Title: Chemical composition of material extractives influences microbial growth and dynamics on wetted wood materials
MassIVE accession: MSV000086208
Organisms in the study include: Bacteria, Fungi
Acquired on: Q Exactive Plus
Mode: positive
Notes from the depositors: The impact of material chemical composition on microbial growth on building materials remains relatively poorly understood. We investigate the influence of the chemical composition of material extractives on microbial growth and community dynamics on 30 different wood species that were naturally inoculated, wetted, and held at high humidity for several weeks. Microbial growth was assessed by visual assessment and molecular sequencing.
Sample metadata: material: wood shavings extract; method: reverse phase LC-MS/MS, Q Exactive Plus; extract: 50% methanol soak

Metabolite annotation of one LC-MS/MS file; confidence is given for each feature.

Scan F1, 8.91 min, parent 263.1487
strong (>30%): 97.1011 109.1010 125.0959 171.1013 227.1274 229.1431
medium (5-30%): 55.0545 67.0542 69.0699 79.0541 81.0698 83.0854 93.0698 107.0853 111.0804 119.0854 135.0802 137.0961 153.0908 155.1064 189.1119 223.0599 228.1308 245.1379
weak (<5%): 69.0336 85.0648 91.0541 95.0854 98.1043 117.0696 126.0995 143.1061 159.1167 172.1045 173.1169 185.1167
Neutral losses: H4O2 (two waters) to 227.1274. Tentative: MG 9:1;O2 (C12H22O6, [M+H]+).

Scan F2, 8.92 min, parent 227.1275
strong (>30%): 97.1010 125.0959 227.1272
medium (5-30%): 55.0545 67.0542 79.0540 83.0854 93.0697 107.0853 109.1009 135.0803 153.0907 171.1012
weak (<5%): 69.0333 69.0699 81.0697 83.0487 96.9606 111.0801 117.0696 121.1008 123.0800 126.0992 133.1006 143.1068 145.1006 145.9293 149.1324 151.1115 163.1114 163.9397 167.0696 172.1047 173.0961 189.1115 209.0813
Ion formula C12H19O4+; adduct and structure open. Possibly formed in the source. Estimated probability 1.00.

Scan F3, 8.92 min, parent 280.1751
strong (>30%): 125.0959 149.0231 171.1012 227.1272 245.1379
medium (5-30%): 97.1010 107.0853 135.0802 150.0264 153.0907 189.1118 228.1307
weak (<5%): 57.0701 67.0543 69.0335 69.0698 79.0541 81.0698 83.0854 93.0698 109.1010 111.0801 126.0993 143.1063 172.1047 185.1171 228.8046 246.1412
C12H26NO6+; most likely C12H22O6 as [M+NH4]+. No structure assigned. Estimated probability 0.98.

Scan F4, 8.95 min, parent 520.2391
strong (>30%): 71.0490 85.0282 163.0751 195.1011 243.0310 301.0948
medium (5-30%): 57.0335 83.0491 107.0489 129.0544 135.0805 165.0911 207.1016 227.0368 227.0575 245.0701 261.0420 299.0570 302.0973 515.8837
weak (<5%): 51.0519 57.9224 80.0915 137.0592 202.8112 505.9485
Ion formula C23H38NO12+; adduct and structure open. Likely class: Organooxygen compounds. Estimated probability 0.99.

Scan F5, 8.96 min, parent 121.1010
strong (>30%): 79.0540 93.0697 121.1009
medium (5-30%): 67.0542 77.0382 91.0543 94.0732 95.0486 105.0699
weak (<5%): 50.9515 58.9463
Fragments: 105.0699 C8H9+, 93.0697 C7H9+, 91.0543 C7H7+, 79.0540 C6H7+, 77.0382 C6H5+, 67.0542 C5H7+. Ion formula C9H13+; adduct and structure open. Estimated probability 1.00.
